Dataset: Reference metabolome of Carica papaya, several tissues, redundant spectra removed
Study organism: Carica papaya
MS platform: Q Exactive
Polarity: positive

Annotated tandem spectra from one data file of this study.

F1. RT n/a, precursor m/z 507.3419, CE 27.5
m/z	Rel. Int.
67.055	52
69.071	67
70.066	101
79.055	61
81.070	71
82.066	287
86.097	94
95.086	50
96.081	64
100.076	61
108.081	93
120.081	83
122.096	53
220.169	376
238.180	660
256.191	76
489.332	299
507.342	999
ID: Composition C28H47N2O6+; not identified further.
Peaks:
- 507.342 C28H47N2O6+ precursor
- 489.332 C28H45N2O5+ (H2O lost)
- 256.191 C14H26NO3+
- 238.180 C14H24NO2+
- 220.169 C14H22NO+
- 122.096 C8H12N+
- 120.081 C8H10N+
- 108.081 C7H10N+
- 100.076 C5H10NO+
- 96.081 C6H10N+
- 95.086 C7H11+
- 86.097 C5H12N+
- 82.066 C5H8N+
- 81.070 C6H9+
- 79.055 C6H7+
- 70.066 C4H8N+
- 69.071 C5H9+
- 67.055 C5H7+

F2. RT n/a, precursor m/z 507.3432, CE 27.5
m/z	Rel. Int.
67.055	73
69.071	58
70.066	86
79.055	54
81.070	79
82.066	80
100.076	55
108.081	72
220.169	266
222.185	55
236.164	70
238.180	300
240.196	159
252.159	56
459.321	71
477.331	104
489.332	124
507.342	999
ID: Composition C28H47N2O6+; not identified further.
Peaks:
- 507.342 C28H47N2O6+ precursor
- 489.332 C28H45N2O5+ (H2O lost)
- 477.331 C27H45N2O5+ (CH2O lost)
- 459.321 C27H43N2O4+ (CH4O2 lost)
- 252.159 C14H22NO3+
- 240.196 C14H26NO2+
- 238.180 C14H24NO2+
- 236.164 C14H22NO2+
- 222.185 C14H24NO+
- 220.169 C14H22NO+
- 108.081 C7H10N+
- 100.076 C5H10NO+
- 82.066 C5H8N+
- 81.070 C6H9+
- 79.055 C6H7+
- 70.066 C4H8N+
- 69.071 C5H9+
- 67.055 C5H7+

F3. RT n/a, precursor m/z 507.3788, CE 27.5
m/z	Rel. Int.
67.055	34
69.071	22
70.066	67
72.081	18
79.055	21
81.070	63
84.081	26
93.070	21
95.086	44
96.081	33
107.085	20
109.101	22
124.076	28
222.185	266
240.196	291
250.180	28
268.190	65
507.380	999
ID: Tentative composition C29H51N2O5+.
Peaks:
- 507.380 C29H51N2O5+ precursor
- 268.190 C15H26NO3+
- 250.180 C15H24NO2+
- 240.196 C14H26NO2+
- 222.185 C14H24NO+
- 124.076 C7H10NO+
- 109.101 C8H13+
- 107.085 C8H11+
- 96.081 C6H10N+
- 95.086 C7H11+
- 93.070 C7H9+
- 84.081 C5H10N+
- 81.070 C6H9+
- 79.055 C6H7+
- 72.081 C4H10N+
- 70.066 C4H8N+
- 69.071 C5H9+
- 67.055 C5H7+

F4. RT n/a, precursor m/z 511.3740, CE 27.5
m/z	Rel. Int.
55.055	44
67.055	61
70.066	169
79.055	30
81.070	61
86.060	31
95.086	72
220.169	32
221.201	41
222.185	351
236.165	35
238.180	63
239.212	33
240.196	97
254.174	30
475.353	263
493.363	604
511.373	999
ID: Likely formula C28H50N2O6 ([M+H]+, ion C28H51N2O6+).
Peaks:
- 511.373 C28H51N2O6+ precursor
- 493.363 C28H49N2O5+ (H2O lost)
- 475.353 C28H47N2O4+ (2 H2O lost)
- 254.174 C14H24NO3+
- 240.196 C14H26NO2+
- 239.212 C14H27N2O+
- 238.180 C14H24NO2+
- 236.165 C14H22NO2+
- 222.185 C14H24NO+
- 221.201 C14H25N2+
- 220.169 C14H22NO+
- 95.086 C7H11+
- 86.060 C4H8NO+
- 81.070 C6H9+
- 79.055 C6H7+
- 70.066 C4H8N+
- 67.055 C5H7+
- 55.055 C4H7+

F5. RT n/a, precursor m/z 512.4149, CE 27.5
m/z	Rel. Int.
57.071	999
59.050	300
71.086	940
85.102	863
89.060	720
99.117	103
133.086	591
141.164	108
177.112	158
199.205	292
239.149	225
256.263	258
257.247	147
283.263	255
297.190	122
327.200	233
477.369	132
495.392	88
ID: Composition C26H58NO8+; not identified further.
Peaks:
- 495.392 C26H55O8+ (NH3 lost)
- 327.200 C14H31O8+
- 297.190 C13H29O7+
- 257.247 C16H33O2+
- 256.263 C16H34NO+
- 239.149 C10H23O6+
- 199.205 C13H27O+
- 177.112 C8H17O4+
- 141.164 C10H21+
- 133.086 C6H13O3+
- 99.117 C7H15+
- 89.060 C4H9O2+
- 85.102 C6H13+
- 71.086 C5H11+
- 59.050 C3H7O+
- 57.071 C4H9+

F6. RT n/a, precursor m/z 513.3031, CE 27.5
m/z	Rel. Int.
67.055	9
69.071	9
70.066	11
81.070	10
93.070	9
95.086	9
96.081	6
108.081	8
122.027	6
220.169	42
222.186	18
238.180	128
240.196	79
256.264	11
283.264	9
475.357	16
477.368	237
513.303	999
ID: Not annotated.

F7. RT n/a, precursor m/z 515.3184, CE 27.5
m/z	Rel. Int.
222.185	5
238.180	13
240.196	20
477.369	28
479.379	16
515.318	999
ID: Not annotated.

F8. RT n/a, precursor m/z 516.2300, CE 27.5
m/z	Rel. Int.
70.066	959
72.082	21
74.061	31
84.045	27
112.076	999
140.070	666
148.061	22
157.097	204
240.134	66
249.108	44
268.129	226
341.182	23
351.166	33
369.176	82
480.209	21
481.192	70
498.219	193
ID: Likely formula C21H33N5O10 ([M+H]+, ion C21H34N5O10+). Likely class: Polypeptides.
Peaks:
- 498.219 C21H32N5O9+ (H2O lost)
- 481.192 C21H29N4O9+ (H2O + NH3 lost)
- 268.129 C12H18N3O4+
- 249.108 C9H17N2O6+
- 240.134 C11H18N3O3+
- 157.097 C7H13N2O2+
- 140.070 C7H10NO2+
- 112.076 C6H10NO+
- 70.066 C4H8N+
Chance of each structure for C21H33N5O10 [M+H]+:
- CC(=O)N1CCCC1C(=O)NC(CCC(N)=O)C(=O)NC(C(=O)NC(CCC(=O)O)C(=O)O)C(C)O (in silico) 19%
- other 81%

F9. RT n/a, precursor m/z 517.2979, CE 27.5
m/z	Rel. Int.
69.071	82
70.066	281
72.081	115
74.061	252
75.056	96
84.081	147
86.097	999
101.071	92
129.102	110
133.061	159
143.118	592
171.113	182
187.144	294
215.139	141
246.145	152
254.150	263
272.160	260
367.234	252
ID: Likely formula C22H40N6O8 ([M+H]+, ion C22H41N6O8+).
Peaks:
- 272.160 C12H22N3O4+
- 254.150 C12H20N3O3+
- 246.145 C10H20N3O4+
- 215.139 C10H19N2O3+
- 187.144 C9H19N2O2+
- 171.113 C8H15N2O2+
- 143.118 C7H15N2O+
- 133.061 C4H9N2O3+
- 129.102 C6H13N2O+
- 101.071 C4H9N2O+
- 86.097 C5H12N+
- 84.081 C5H10N+
- 75.056 C2H7N2O+
- 74.061 C3H8NO+
- 72.081 C4H10N+
- 70.066 C4H8N+
- 69.071 C5H9+

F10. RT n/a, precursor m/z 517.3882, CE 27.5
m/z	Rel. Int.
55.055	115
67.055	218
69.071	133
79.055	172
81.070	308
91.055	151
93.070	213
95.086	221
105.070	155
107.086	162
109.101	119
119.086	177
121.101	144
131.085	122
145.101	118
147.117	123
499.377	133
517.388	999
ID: Composition C32H53O5+; not identified further.
Peaks:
- 517.388 C32H53O5+ precursor
- 499.377 C32H51O4+ (H2O lost)
- 147.117 C11H15+
- 145.101 C11H13+
- 131.085 C10H11+
- 121.101 C9H13+
- 119.086 C9H11+
- 109.101 C8H13+
- 107.086 C8H11+
- 105.070 C8H9+
- 95.086 C7H11+
- 93.070 C7H9+
- 91.055 C7H7+
- 81.070 C6H9+
- 79.055 C6H7+
- 69.071 C5H9+
- 67.055 C5H7+
- 55.055 C4H7+

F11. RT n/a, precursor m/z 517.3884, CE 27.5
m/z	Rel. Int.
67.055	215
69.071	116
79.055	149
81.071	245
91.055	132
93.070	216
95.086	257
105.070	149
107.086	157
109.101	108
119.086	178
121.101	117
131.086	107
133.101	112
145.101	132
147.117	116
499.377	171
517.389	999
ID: Composition C32H53O5+; not identified further.
Peaks:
- 517.389 C32H53O5+ precursor
- 499.377 C32H51O4+ (H2O lost)
- 147.117 C11H15+
- 145.101 C11H13+
- 133.101 C10H13+
- 131.086 C10H11+
- 121.101 C9H13+
- 119.086 C9H11+
- 109.101 C8H13+
- 107.086 C8H11+
- 105.070 C8H9+
- 95.086 C7H11+
- 93.070 C7H9+
- 91.055 C7H7+
- 81.071 C6H9+
- 79.055 C6H7+
- 69.071 C5H9+
- 67.055 C5H7+

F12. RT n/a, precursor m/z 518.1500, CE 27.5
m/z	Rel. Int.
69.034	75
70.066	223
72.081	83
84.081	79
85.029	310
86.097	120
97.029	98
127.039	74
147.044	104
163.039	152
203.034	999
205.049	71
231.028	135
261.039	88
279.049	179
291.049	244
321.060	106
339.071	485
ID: Composition C21H28NO14+; not identified further.
Peaks:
- 339.071 C15H15O9+
- 321.060 C15H13O8+
- 291.049 C14H11O7+
- 279.049 C13H11O7+
- 261.039 C13H9O6+
- 231.028 C12H7O5+
- 205.049 C11H9O4+
- 203.034 C11H7O4+
- 163.039 C9H7O3+
- 147.044 C9H7O2+
- 127.039 C6H7O3+
- 97.029 C5H5O2+
- 85.029 C4H5O2+
- 69.034 C4H5O+

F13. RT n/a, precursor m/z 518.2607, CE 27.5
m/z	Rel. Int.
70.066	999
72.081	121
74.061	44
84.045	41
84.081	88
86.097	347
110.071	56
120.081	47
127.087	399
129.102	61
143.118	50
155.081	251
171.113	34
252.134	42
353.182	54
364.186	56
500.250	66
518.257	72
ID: Likely formula C25H35N5O7 ([M+H]+, ion C25H36N5O7+).
Peaks:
- 518.257 C25H36N5O7+ precursor
- 500.250 C25H34N5O6+ (H2O lost)
- 364.186 C18H26N3O5+
- 353.182 C16H25N4O5+
- 252.134 C12H18N3O3+
- 155.081 C7H11N2O2+
- 143.118 C7H15N2O+
- 129.102 C6H13N2O+
- 127.087 C6H11N2O+
- 120.081 C8H10N+
- 110.071 C5H8N3+
- 86.097 C5H12N+
- 84.081 C5H10N+
- 84.045 C4H6NO+
- 74.061 C3H8NO+
- 72.081 C4H10N+
- 70.066 C4H8N+
Chance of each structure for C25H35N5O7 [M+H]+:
- CC(O)C(NC(=O)C1CCCN1C(=O)C1CCCN1C(=O)CN)C(=O)NC(Cc1ccccc1)C(=O)O (in silico) 24%
- other 76%

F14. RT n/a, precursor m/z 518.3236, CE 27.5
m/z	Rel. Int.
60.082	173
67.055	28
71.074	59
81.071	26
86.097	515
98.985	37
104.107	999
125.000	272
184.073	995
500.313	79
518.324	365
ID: Lipid: LPC 18:3 (C26H48NO7P, [M+H]+).
Peaks:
- 518.324 C26H49NO7P+ precursor
- 500.313 C26H47NO6P+ (H2O lost)
- 184.073 C5H15NO4P+
- 125.000 C2H6O4P+
- 104.107 C5H14NO+
- 86.097 C5H12N+
- 60.082 C3H10N+

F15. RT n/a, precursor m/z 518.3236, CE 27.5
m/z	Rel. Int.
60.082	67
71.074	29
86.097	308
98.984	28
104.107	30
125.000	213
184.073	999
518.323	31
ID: Lipid: LPC 18:3 (C26H48NO7P, [M+H]+).
Peaks:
- 518.323 C26H49NO7P+ precursor
- 184.073 C5H15NO4P+
- 125.000 C2H6O4P+
- 86.097 C5H12N+
- 60.082 C3H10N+

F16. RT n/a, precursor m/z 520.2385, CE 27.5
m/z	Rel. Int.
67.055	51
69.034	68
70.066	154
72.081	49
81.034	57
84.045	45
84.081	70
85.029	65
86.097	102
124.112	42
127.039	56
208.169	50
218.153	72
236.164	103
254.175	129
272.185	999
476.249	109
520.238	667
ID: The ion is best explained as C23H38NO12+.
Peaks:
- 520.238 C23H38NO12+ precursor
- 476.249 C22H38NO10+ (CO2 lost)
- 272.185 C14H26NO4+
- 254.175 C14H24NO3+
- 236.164 C14H22NO2+
- 218.153 C14H20NO+
- 208.169 C13H22NO+
- 127.039 C6H7O3+
- 85.029 C4H5O2+
- 81.034 C5H5O+
- 69.034 C4H5O+
- 67.055 C5H7+

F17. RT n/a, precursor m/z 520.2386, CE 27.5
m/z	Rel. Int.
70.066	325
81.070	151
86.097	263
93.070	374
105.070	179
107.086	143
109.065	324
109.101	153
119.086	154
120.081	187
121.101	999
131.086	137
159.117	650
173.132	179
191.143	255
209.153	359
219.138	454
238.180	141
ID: Tentative composition C23H38NO12+.
Peaks:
- 238.180 C14H24NO2+
- 219.138 C14H19O2+
- 209.153 C13H21O2+
- 191.143 C13H19O+
- 173.132 C13H17+
- 159.117 C12H15+
- 131.086 C10H11+
- 121.101 C9H13+
- 120.081 C8H10N+
- 119.086 C9H11+
- 109.101 C8H13+
- 109.065 C7H9O+
- 107.086 C8H11+
- 105.070 C8H9+
- 93.070 C7H9+
- 86.097 C5H12N+
- 81.070 C6H9+
- 70.066 C4H8N+

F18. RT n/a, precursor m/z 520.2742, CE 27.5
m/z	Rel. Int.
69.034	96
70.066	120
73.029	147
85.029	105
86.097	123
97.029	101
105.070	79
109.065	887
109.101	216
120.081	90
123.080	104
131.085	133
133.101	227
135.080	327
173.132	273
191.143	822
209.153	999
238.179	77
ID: Likely formula C24H38O11 ([M+NH4]+, ion C24H42NO11+).
Peaks:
- 238.179 C14H24NO2+
- 209.153 C13H21O2+
- 191.143 C13H19O+
- 173.132 C13H17+
- 135.080 C9H11O+
- 133.101 C10H13+
- 131.085 C10H11+
- 123.080 C8H11O+
- 109.101 C8H13+
- 109.065 C7H9O+
- 105.070 C8H9+
- 97.029 C5H5O2+
- 85.029 C4H5O2+
- 73.029 C3H5O2+
- 69.034 C4H5O+

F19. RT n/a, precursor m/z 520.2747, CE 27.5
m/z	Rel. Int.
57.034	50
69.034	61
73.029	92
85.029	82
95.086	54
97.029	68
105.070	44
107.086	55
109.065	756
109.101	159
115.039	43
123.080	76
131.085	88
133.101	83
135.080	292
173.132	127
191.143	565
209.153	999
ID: Likely formula C24H38O11 ([M+NH4]+, ion C24H42NO11+).
Peaks:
- 209.153 C13H21O2+
- 191.143 C13H19O+
- 173.132 C13H17+
- 135.080 C9H11O+
- 133.101 C10H13+
- 131.085 C10H11+
- 123.080 C8H11O+
- 115.039 C5H7O3+
- 109.101 C8H13+
- 109.065 C7H9O+
- 107.086 C8H11+
- 105.070 C8H9+
- 97.029 C5H5O2+
- 95.086 C7H11+
- 85.029 C4H5O2+
- 73.029 C3H5O2+
- 69.034 C4H5O+
- 57.034 C3H5O+

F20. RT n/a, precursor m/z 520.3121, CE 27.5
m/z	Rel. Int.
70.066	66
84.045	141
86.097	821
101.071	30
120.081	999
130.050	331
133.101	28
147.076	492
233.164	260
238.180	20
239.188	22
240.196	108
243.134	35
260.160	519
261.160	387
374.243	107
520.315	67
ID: Likely formula C26H41N5O6 ([M+H]+, ion C26H42N5O6+).
Peaks:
- 520.315 C26H42N5O6+ precursor
- 374.243 C21H32N3O3+
- 261.160 C15H21N2O2+
- 260.160 C11H22N3O4+
- 240.196 C14H26NO2+
- 233.164 C14H21N2O+
- 147.076 C5H11N2O3+
- 130.050 C5H8NO3+
- 120.081 C8H10N+
- 86.097 C5H12N+
- 84.045 C4H6NO+
- 70.066 C4H8N+
Chance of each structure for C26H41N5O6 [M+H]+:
- CCC(C)C(NC(=O)C(N)Cc1ccccc1)C(=O)NC(CC(C)C)C(=O)NC(CCC(N)=O)C(=O)O (in silico) 3%
- CCC(C)C(NC(=O)C(CC(C)C)NC(=O)C(N)Cc1ccccc1)C(=O)NC(CCC(N)=O)C(=O)O (in silico) 3%
- CCC(C)C(NC(=O)C(N)Cc1ccccc1)C(=O)NC(C(=O)NC(CCC(N)=O)C(=O)O)C(C)CC (in silico) 3%
- CC(C)CC(NC(=O)C(N)Cc1ccccc1)C(=O)NC(CC(C)C)C(=O)NC(CCC(N)=O)C(=O)O (in silico) 3%
- other 88%

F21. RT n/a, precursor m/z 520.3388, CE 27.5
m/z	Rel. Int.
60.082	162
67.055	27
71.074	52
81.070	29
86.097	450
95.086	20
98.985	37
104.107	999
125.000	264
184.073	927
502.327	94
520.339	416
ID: Fragments are those of a lysophosphatidylcholine. Mass fits LPC 18:2, C26H50NO7P, as [M+H]+.
Peaks:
- 520.339 C26H51NO7P+ precursor
- 502.327 C26H49NO6P+ (H2O lost)
- 184.073 C5H15NO4P+
- 125.000 C2H6O4P+
- 104.107 C5H14NO+
- 86.097 C5H12N+
- 60.082 C3H10N+

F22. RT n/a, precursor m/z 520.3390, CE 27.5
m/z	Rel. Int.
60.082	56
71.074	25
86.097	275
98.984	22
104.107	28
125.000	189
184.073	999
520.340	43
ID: Level 3: LPC 18:2 | C26H50NO7P | [M+H]+.
Peaks:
- 520.340 C26H51NO7P+ precursor
- 184.073 C5H15NO4P+
- 125.000 C2H6O4P+
- 86.097 C5H12N+
- 60.082 C3H10N+

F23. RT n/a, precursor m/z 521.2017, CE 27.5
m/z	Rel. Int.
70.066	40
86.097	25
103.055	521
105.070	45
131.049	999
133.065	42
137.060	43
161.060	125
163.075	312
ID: Composition C26H33O11+; not identified further.
Peaks:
- 163.075 C10H11O2+
- 161.060 C10H9O2+
- 137.060 C8H9O2+
- 133.065 C9H9O+
- 131.049 C9H7O+
- 105.070 C8H9+
- 103.055 C8H7+

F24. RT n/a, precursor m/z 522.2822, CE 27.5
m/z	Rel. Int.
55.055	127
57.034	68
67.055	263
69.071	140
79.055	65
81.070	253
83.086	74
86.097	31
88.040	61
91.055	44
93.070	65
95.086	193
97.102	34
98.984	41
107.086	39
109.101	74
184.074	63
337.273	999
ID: Composition C24H45NO9P+; not identified further. Likely class: Glycerophospholipids.
Peaks:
- 337.273 C21H37O3+
- 184.074 C5H15NO4P+
- 109.101 C8H13+
- 98.984 H4O4P+
- 95.086 C7H11+
- 93.070 C7H9+
- 91.055 C7H7+
- 88.040 C3H6NO2+
- 83.086 C6H11+
- 81.070 C6H9+
- 79.055 C6H7+
- 69.071 C5H9+
- 67.055 C5H7+
- 57.034 C3H5O+
- 55.055 C4H7+

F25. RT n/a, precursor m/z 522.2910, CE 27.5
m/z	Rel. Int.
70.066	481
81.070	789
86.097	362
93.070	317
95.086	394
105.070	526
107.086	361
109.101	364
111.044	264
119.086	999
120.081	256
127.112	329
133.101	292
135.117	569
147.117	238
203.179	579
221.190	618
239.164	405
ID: Composition C24H44NO11+; not identified further.
Peaks:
- 239.164 C14H23O3+
- 221.190 C15H25O+
- 203.179 C15H23+
- 147.117 C11H15+
- 135.117 C10H15+
- 133.101 C10H13+
- 127.112 C8H15O+
- 119.086 C9H11+
- 111.044 C6H7O2+
- 109.101 C8H13+
- 107.086 C8H11+
- 105.070 C8H9+
- 95.086 C7H11+
- 93.070 C7H9+
- 81.070 C6H9+

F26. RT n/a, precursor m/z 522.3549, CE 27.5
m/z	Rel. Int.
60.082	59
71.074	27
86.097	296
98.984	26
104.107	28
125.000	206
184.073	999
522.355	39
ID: Fragments are those of a lysophosphatidylcholine. Mass fits LPC 18:1, C26H52NO7P, as [M+H]+.
Peaks:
- 522.355 C26H53NO7P+ precursor
- 184.073 C5H15NO4P+
- 125.000 C2H6O4P+
- 86.097 C5H12N+
- 60.082 C3H10N+

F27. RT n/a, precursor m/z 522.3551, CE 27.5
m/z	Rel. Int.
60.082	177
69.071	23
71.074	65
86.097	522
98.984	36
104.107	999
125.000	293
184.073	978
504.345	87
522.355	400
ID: [M+H]+ of LPC 18:1, C26H52NO7P (rule-based lipid annotation).
Peaks:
- 522.355 C26H53NO7P+ precursor
- 504.345 C26H51NO6P+ (H2O lost)
- 184.073 C5H15NO4P+
- 125.000 C2H6O4P+
- 104.107 C5H14NO+
- 86.097 C5H12N+
- 60.082 C3H10N+

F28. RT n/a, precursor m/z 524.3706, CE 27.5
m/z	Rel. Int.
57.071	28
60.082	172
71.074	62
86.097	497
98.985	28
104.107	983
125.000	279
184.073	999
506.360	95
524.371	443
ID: Lipid: LPC 18:0 (C26H54NO7P, [M+H]+). Branching and the place of the chain on the backbone are not determined.
Peaks:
- 524.371 C26H55NO7P+ precursor
- 506.360 C26H53NO6P+ (H2O lost)
- 184.073 C5H15NO4P+
- 125.000 C2H6O4P+
- 104.107 C5H14NO+
- 86.097 C5H12N+
- 60.082 C3H10N+

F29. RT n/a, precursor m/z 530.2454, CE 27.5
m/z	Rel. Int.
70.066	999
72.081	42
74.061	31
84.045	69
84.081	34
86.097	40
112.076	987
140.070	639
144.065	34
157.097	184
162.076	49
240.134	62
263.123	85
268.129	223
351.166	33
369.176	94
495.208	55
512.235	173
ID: Likely formula C22H35N5O10 ([M+H]+, ion C22H36N5O10+). Likely class: Polypeptides.
Peaks:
- 512.235 C22H34N5O9+ (H2O lost)
- 495.208 C22H31N4O9+ (H2O + NH3 lost)
- 268.129 C12H18N3O4+
- 263.123 C10H19N2O6+
- 240.134 C11H18N3O3+
- 162.076 C6H12NO4+
- 157.097 C7H13N2O2+
- 140.070 C7H10NO2+
- 112.076 C6H10NO+
- 86.097 C5H12N+
- 84.045 C4H6NO+
- 72.081 C4H10N+
- 70.066 C4H8N+
